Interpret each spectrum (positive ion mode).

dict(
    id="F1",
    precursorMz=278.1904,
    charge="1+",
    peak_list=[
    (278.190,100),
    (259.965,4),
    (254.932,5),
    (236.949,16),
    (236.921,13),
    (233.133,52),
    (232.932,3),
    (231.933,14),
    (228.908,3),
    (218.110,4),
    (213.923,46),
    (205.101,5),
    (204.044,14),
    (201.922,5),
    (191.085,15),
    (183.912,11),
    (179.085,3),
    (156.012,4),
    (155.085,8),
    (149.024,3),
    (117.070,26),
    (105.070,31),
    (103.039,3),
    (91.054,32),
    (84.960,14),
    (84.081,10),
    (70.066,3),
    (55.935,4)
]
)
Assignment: Peaks explained: 233.133 C18H17+, 117.070 C9H9+, 105.070 C8H9+, 91.054 C7H7+. Composition C20H24N+; not identified further. Likely class: Dibenzocycloheptenes. Confidence 1.00. Observed at 279 s.

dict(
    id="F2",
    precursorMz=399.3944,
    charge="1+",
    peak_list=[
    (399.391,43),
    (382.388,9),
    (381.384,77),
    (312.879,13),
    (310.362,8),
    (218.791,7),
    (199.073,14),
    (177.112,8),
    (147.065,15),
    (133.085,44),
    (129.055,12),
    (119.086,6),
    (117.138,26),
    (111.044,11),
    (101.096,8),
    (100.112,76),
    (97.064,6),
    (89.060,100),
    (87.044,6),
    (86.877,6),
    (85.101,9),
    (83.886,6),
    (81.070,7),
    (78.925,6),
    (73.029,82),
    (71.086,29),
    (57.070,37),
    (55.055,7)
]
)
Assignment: Fragment formulas: 381.384 C24H49N2O+, 117.138 C6H17N2+, 100.112 C6H14N+, 73.029 C3H5O2+, 71.086 C5H11+, 57.070 C4H9+. Ion C24H51N2O2+, likely [M+H]+ of C24H50N2O2; structure open. Likely class: Fatty Acyls. Confidence 0.98. Observed at 359 s.
Chance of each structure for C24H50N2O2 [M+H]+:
- N-(6-aminohexyl)-12-hydroxyoctadecanamide, CCCCCCC(O)CCCCCCCCCCC(=O)NCCCCCCN 18%
- CCCCCCCCCCCCCCCC(O)CC(=O)NCCCCCCN (in silico) 3%
- something else 79%

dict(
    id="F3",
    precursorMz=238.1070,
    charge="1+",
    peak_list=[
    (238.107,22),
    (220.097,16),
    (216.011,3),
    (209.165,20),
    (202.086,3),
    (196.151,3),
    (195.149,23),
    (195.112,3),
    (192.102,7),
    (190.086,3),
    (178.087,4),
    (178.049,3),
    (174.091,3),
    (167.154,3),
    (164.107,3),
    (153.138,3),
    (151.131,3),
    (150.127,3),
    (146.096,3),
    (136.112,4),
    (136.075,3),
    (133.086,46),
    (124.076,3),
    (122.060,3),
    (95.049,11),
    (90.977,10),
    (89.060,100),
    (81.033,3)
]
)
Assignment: Fragments: 133.086 C6H13O3+, 89.060 C4H9O2+. Composition C12H16NO4+; not identified further. Confidence 1.00. Observed at 373 s.

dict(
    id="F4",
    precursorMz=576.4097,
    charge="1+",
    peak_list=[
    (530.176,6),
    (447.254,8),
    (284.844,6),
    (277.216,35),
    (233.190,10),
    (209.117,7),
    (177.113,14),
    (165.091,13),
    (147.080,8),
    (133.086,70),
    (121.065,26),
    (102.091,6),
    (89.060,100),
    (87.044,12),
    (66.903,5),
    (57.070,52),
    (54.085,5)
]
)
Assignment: Assigned ions: 133.086 C6H13O3+, 89.060 C4H9O2+. Composition C30H58NO9+; not identified further. Confidence 1.00. Observed at 379 s.

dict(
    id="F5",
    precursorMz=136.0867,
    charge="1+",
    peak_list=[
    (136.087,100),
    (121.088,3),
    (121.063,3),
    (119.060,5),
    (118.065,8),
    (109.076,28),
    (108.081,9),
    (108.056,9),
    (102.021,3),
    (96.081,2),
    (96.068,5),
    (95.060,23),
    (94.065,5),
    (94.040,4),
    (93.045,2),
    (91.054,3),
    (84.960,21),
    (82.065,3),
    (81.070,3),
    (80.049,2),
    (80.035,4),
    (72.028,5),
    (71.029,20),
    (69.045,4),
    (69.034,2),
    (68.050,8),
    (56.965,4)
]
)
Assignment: Peaks explained: 109.076 C6H9N2+, 95.060 C5H7N2+. Composition C7H10N3+; not identified further. Confidence 1.00. Observed at 384 s.

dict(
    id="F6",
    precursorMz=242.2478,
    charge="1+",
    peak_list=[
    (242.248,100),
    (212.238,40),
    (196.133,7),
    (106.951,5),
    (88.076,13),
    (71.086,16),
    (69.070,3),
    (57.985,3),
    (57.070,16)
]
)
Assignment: Assigned ions: 212.238 C14H30N+, 88.076 C4H10NO+, 71.086 C5H11+, 69.070 C5H9+, 57.070 C4H9+. Ion C15H32NO+, likely [M+H]+ of C15H31NO; structure open. Confidence 0.86. Observed at 413 s.

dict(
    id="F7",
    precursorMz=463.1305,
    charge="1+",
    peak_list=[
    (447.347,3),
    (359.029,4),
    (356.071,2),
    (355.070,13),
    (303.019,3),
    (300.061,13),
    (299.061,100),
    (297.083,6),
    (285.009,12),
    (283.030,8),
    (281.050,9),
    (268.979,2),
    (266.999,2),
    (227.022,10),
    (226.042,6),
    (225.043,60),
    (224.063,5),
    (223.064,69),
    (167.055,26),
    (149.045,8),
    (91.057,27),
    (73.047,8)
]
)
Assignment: Composition C23H22F3N2O3S+; not identified further. Confidence 0.99. Observed at 440 s.

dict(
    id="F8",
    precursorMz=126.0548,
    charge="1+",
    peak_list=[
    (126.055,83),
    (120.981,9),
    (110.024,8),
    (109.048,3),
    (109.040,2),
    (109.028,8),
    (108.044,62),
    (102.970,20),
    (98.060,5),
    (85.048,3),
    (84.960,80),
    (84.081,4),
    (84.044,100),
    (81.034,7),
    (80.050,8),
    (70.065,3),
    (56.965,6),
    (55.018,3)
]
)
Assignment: Main product ions: 109.028 C6H5O2+, 108.044 C6H6NO+, 84.044 C4H6NO+, 80.050 C5H6N+. Ion C6H8NO2+, likely [M+H]+ of C6H7NO2; structure open. Confidence 0.91. Observed at 483 s.
Chance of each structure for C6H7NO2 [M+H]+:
- 1-(3-hydroxy-1H-pyrrol-2-yl)ethanone, CC(=O)c1[nH]ccc1O 4%
- CC(=O)c1cc[nH]c1O (in silico) 4%
- 1-(5-hydroxy-1H-pyrrol-2-yl)ethanone, CC(=O)c1ccc(O)[nH]1 4%
- something else 88%

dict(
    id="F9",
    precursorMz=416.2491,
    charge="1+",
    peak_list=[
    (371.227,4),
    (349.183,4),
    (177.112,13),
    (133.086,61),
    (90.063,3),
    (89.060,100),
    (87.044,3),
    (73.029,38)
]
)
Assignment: Main product ions: 133.086 C6H13O3+, 89.060 C4H9O2+. Ion C17H38NO10+, likely [M+NH4]+ of C17H34O10; structure open. Likely class: Carboxylic acids and derivatives. Confidence 0.90. Observed at 498 s.
Chance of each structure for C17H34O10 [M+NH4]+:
- O=COCCOCCOCCOCCOCCOCCOCCOCCO (in silico) 21%
- something else 79%

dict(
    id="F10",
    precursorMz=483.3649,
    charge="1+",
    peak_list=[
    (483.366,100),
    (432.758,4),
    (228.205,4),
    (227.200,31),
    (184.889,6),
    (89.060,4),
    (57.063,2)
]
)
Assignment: Ion C26H52NaO6+, likely [M+Na]+ of C26H52O6; structure open. Another ion of the same compound would help confirm this. Confidence 0.92. Observed at 515 s.

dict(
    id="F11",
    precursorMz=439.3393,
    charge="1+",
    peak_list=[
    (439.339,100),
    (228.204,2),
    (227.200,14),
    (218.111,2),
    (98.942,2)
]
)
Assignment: Ion C24H48NaO5+, likely [M+Na]+ of C24H48O5; structure open. Likely class: Fatty Acyls. Another ion of the same compound would help confirm this. Confidence 0.91. Observed at 519 s.

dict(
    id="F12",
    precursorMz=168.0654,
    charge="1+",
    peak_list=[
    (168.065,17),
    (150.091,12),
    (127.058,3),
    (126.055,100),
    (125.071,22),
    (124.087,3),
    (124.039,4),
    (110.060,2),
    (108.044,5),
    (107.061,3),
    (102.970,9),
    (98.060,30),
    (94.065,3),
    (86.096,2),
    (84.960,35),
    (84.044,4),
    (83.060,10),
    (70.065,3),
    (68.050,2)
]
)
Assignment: Peaks explained: 126.055 C6H8NO2+, 108.044 C6H6NO+, 98.060 C5H8NO+, 84.044 C4H6NO+. Composition C8H10NO3+; not identified further. Confidence 0.98. Observed at 525 s.

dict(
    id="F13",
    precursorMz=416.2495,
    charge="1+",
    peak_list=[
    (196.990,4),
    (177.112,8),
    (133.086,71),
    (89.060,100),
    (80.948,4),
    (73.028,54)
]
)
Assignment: Peaks explained: 133.086 C6H13O3+, 89.060 C4H9O2+. Ion C17H38NO10+, likely [M+NH4]+ of C17H34O10; structure open. Likely class: Carboxylic acids and derivatives. Confidence 0.90. Observed at 528 s.
Chance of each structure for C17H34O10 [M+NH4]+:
- O=COCCOCCOCCOCCOCCOCCOCCOCCO (in silico) 21%
- something else 79%

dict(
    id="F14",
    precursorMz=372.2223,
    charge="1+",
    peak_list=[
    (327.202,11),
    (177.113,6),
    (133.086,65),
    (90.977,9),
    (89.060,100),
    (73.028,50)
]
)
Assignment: Fragment formulas: 133.086 C6H13O3+, 89.060 C4H9O2+. Ion C15H34NO9+, likely [M+NH4]+ of C15H30O9; structure open. Likely class: Carboxylic acids and derivatives. Confidence 0.99. Observed at 548 s.
Chance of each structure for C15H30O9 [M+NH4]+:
- O=COCCOCCOCCOCCOCCOCCOCCO (in silico) 22%
- O=C(O)CCOCCOCCOCCOCCOCCOCCO 5%
- something else 73%

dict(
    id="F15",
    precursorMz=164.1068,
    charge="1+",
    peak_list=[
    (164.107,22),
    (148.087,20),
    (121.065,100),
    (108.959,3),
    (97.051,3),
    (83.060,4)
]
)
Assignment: Composition C10H14NO+; not identified further. Confidence 0.95. Observed at 565 s.

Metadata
Mass spectrometer: Q Exactive
Study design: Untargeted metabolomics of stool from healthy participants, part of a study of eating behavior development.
Method: C18 RP-UHPLC, Q Exactive, positive mode
Run type: blank
Dataset: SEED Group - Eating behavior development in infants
